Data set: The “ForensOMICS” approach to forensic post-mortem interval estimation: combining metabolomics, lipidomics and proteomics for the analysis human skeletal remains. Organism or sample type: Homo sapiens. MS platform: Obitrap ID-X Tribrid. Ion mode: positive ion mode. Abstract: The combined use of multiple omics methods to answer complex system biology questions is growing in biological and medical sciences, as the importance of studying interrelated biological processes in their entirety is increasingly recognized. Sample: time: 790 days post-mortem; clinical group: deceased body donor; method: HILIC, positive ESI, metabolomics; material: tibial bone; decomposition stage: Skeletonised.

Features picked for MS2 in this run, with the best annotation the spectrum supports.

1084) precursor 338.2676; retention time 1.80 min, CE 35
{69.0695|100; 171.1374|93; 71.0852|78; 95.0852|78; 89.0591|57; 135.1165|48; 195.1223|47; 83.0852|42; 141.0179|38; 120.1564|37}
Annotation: Peaks explained: 171.1374 C10H19O2+, 69.0695 C5H9+. The ion is C20H36NO3+.

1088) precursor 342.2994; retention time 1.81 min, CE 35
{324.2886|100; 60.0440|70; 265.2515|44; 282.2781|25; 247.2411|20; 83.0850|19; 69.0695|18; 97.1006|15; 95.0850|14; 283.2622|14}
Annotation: The ion is C20H40NO3+.

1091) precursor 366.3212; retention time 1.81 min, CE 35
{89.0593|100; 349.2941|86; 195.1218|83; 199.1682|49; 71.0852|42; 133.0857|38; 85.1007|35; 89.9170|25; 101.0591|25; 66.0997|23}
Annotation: Likely formula C19H40O5 ([M+NH4]+, ion C19H44NO5+). Likely class: Organooxygen compounds.

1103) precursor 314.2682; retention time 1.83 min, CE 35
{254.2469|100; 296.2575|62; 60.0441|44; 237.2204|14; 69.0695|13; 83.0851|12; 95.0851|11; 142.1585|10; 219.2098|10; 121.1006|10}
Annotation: Peaks explained: 296.2575 C18H34NO2+, 254.2469 C16H32NO+, 237.2204 C16H29O+, 60.0441 C2H6NO+. Likely formula C18H35NO3 ([M+H]+, ion C18H36NO3+). Likely class: Fatty Acyls.

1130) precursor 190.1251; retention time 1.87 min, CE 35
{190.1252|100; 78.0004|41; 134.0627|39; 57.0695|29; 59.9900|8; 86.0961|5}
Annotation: Likely formula C9H19NOS ([M+H]+, ion C9H20NOS+).

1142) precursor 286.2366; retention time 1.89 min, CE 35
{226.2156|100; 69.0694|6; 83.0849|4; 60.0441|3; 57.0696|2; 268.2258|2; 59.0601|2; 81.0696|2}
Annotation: Fragments: 226.2156 C14H28NO+, 69.0694 C5H9+. Likely formula C16H31NO3 ([M+H]+, ion C16H32NO3+).
Structure candidates for C16H31NO3 [M+H]+, most likely first: 0.12 14-acetamidotetradecanoic acid, CC(=O)NCCCCCCCCCCCCCC(=O)O | 0.88 other

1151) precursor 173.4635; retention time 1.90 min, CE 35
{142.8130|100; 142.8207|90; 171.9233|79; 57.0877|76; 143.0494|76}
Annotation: No confident match or formula.

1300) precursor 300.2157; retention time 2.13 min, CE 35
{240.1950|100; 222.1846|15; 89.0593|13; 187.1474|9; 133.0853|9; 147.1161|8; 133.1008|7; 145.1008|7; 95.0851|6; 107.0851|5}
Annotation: The ion is C16H30NO4+.

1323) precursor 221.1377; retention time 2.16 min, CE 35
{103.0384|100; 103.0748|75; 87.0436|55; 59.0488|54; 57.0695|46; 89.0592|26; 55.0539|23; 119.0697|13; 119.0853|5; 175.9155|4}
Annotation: The ion is C10H21O5+.

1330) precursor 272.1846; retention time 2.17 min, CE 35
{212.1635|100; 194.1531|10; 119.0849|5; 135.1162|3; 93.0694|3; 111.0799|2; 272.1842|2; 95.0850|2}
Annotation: Likely formula C14H25NO4 ([M+H]+, ion C14H26NO4+).

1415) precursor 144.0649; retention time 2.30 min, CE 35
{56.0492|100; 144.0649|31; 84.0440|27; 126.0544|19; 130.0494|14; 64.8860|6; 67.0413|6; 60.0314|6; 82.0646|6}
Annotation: Main product ions: 126.0544 C6H8NO2+, 84.0440 C4H6NO+, 56.0492 C3H6N+. Likely formula C6H9NO3 ([M+H]+, ion C6H10NO3+).

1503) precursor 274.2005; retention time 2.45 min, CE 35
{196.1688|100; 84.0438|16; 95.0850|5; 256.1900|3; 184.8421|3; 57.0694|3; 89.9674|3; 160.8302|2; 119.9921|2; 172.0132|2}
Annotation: Likely formula C14H27NO4 ([M+H]+, ion C14H28NO4+).

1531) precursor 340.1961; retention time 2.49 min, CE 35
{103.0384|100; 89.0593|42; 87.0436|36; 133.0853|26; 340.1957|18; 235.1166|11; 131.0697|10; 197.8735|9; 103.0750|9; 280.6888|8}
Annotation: The ion is C14H30NO8+.
Structure candidates for C14H26O8 [M+NH4]+, most likely first: 0.13 1,4,7,10,13,16,19-heptaoxacyclohenicosan-2-one, O=C1COCCOCCOCCOCCOCCOCCO1 | 0.05 C=COCCOCCOCCOCCOCCOCC(=O)O | 0.03 CC(C)(C)OC(=O)COCCOCCOCCOCC(=O)O | 0.79 other

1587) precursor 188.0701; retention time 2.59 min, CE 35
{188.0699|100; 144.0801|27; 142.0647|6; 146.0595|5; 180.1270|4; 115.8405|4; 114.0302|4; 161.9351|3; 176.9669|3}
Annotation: Fragments: 146.0595 C9H8NO+, 144.0801 C10H10N+, 142.0647 C10H8N+. The ion is C11H10NO2+.

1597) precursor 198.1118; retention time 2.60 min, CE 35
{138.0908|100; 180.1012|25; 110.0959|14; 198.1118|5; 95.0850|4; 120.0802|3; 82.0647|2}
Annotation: Likely formula C10H15NO3 ([M+H]+, ion C10H16NO3+).

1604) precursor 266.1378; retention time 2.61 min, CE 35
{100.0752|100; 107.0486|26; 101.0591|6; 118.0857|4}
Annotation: The ion is C14H20NO4+.

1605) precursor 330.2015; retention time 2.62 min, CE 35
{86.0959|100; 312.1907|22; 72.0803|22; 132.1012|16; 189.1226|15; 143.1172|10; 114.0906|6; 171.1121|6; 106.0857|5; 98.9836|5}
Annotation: Assigned ions: 312.1907 C15H26N3O4+, 189.1226 C8H17N2O3+, 143.1172 C7H15N2O+, 132.1012 C6H14NO2+, 86.0959 C5H12N+, 72.0803 C4H10N+. Likely formula C15H27N3O5 ([M+H]+, ion C15H28N3O5+).

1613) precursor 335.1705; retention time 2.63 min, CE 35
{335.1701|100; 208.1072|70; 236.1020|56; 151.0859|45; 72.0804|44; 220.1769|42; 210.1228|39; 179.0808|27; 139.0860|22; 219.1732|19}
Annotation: Likely formula C16H22N4O4 ([M+H]+, ion C16H23N4O4+).

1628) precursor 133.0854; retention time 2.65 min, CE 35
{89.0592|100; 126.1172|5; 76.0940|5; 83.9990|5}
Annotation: The ion is C6H13O3+. Possibly formed in the source.

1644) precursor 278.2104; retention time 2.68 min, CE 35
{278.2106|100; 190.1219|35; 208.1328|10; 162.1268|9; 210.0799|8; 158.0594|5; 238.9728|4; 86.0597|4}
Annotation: Assigned ions: 208.1328 C12H18NO2+, 190.1219 C12H16NO+. The ion is C17H28NO2+.

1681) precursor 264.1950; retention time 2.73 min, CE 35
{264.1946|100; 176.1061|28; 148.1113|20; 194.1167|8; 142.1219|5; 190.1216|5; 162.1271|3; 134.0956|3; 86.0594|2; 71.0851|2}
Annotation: Main product ions: 194.1167 C11H16NO2+, 190.1216 C12H16NO+, 176.1061 C11H14NO+, 162.1271 C11H16N+, 148.1113 C10H14N+, 142.1219 C8H16NO+. Likely formula C16H25NO2 ([M+H]+, ion C16H26NO2+).

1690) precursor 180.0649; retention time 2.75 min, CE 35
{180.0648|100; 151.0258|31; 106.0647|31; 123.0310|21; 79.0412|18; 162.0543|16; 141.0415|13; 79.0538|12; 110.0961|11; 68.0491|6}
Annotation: Assigned ions: 162.0543 C9H8NO2+, 106.0647 C7H8N+, 79.0538 C6H7+, 68.0491 C4H6N+. The ion is C9H10NO3+.

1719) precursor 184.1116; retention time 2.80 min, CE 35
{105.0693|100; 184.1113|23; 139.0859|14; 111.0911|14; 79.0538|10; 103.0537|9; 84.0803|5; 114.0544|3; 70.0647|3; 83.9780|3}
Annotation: Likely formula C13H14N ([M]+, ion C13H14N+).
Structure candidates for C13H14N [M]+, most likely first: 0.10 1-[(3-methylphenyl)methyl]pyridin-1-ium, Cc1cccc(C[n+]2ccccc2)c1 | 0.03 1-(2-phenylethyl)pyridin-1-ium, c1ccc(CC[n+]2ccccc2)cc1 | 0.87 other

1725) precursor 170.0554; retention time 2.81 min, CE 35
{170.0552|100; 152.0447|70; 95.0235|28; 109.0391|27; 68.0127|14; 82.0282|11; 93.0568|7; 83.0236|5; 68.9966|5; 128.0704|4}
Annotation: Likely formula C6H7N3O3 ([M+H]+, ion C6H8N3O3+). Likely class: Diazines.

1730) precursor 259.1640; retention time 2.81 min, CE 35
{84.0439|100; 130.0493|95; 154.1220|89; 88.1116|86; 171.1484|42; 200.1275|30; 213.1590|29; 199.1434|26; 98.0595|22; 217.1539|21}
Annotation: Assigned ions: 154.1220 C9H16NO+, 130.0493 C5H8NO3+, 84.0439 C4H6NO+. Likely formula C12H22N2O4 ([M+H]+, ion C12H23N2O4+). Likely class: Carboxylic acids and derivatives.
Structure candidates for C12H22N2O4 [M+H]+, most likely first: 0.09 CCCCCNC(=O)CCC(NC(C)=O)C(=O)O (in silico) | 0.04 CC(=O)NC(CCC(=O)NCCC(C)C)C(=O)O (in silico) | 0.87 other

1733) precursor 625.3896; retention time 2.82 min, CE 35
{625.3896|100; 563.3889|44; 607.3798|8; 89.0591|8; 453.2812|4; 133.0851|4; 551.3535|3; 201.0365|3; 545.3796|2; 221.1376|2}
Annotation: Likely formula C32H58O10 ([M+Na]+, ion C32H58NaO10+).
Structure candidates for C32H58O10 [M+Na]+, most likely first: 0.22 Bionectriol B, CCC(C)CC(C)CC(C)C(OC1OC(CO)C(O)C(O)C1O)C(C)C=C(C)C(O)C(C)C=C(C)C(O)C(C)C(=O)O | 0.78 other

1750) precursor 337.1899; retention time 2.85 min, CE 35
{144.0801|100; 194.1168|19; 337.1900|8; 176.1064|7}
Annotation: The ion is C21H25N2O2+.

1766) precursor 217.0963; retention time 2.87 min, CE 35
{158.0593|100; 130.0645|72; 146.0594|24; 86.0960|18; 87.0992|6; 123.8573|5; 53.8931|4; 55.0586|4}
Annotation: Peaks explained: 158.0593 C10H8NO+, 146.0594 C9H8NO+, 130.0645 C9H8N+. The ion is C12H13N2O2+.
Structure candidates, most likely first: 0.09 N-[2-(2-oxoindol-3-yl)ethyl]acetamide, CC(=O)NCCC1=c2ccccc2=NC1=O as [M+H]+ | 0.06 N-acetyl-2-(1H-indol-3-yl)acetamide, CC(=O)NC(=O)Cc1c[nH]c2ccccc12 as [M+H]+ | 0.06 CC(=O)N(C=O)Cc1c[nH]c2ccccc12 as [M+H]+ (in silico) | 0.05 N-(1H-indol-3-ylmethyl)-2-oxopropanamide, CC(=O)C(=O)NCc1c[nH]c2ccccc12 as [M+H]+ | 0.04 Bacilsubteramide A, CC(=O)NCCC1(O)C(=O)Nc2ccccc21 as [M+H-H2O]+ | 0.70 other

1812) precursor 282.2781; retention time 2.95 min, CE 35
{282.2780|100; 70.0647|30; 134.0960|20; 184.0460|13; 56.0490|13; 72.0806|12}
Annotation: The ion is C18H36NO+.

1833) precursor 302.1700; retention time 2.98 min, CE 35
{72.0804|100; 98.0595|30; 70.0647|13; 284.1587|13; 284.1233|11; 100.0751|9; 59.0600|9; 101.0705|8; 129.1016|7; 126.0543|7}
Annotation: Main product ions: 98.0595 C5H8NO+, 72.0804 C4H10N+, 70.0647 C4H8N+. Likely formula C13H23N3O5 ([M+H]+, ion C13H24N3O5+).

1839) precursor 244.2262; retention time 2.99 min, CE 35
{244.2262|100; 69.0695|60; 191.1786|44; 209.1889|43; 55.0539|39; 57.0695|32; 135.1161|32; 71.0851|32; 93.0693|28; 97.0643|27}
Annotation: Peaks explained: 209.1889 C14H25O+, 191.1786 C14H23+, 71.0851 C5H11+, 69.0695 C5H9+, 57.0695 C4H9+, 55.0539 C4H7+. The ion is C14H30NO2+. Likely class: Fatty Acyls.

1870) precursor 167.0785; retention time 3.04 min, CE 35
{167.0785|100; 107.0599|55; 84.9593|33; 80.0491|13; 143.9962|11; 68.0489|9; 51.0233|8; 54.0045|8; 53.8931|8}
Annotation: Likely formula C6H12N2O2 ([M+Na]+, ion C6H12N2NaO2+). Likely class: Carboxylic acids and derivatives. This ion alone may not settle the call.

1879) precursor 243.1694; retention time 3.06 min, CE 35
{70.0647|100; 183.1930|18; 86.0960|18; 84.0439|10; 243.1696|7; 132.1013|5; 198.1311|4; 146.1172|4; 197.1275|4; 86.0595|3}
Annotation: Likely formula C12H22N2O3 ([M+H]+, ion C12H23N2O3+). Likely class: Carboxylic acids and derivatives.

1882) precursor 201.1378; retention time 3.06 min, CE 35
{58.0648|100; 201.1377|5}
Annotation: The ion is C13H17N2+.
Structure candidates for C13H17N2 [M]+, most likely first: 0.13 2,2-dimethyl-1,3,4,5-tetrahydropyrido[4,3-b]indol-2-ium, C[N+]1(C)CCc2[nH]c3ccccc3c2C1 | 0.87 other

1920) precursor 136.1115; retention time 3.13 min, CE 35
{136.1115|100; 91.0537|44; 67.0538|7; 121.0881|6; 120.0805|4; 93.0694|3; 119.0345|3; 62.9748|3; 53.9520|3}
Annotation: Peaks explained: 120.0805 C8H10N+, 93.0694 C7H9+, 91.0537 C7H7+, 67.0538 C5H7+. The ion is C9H14N+.

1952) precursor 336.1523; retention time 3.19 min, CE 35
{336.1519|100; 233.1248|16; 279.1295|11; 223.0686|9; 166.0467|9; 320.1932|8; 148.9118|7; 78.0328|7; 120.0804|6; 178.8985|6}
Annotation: Likely formula C14H23N3O5 ([M+Na]+, ion C14H23N3NaO5+). This ion alone may not settle the call.

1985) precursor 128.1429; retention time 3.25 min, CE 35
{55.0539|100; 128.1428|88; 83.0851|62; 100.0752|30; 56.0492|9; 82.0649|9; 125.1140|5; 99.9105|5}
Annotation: The ion is C8H18N+. Likely class: Organonitrogen compounds.

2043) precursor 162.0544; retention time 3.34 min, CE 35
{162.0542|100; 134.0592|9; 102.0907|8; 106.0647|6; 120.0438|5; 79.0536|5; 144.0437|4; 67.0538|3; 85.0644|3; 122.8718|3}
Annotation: Likely formula C9H7NO2 ([M+H]+, ion C9H8NO2+).
Structure candidates for C9H7NO2 [M+H]+, most likely first: 0.18 Quinoline-4,8-diol, Oc1ccnc2c(O)cccc12 | 0.82 other
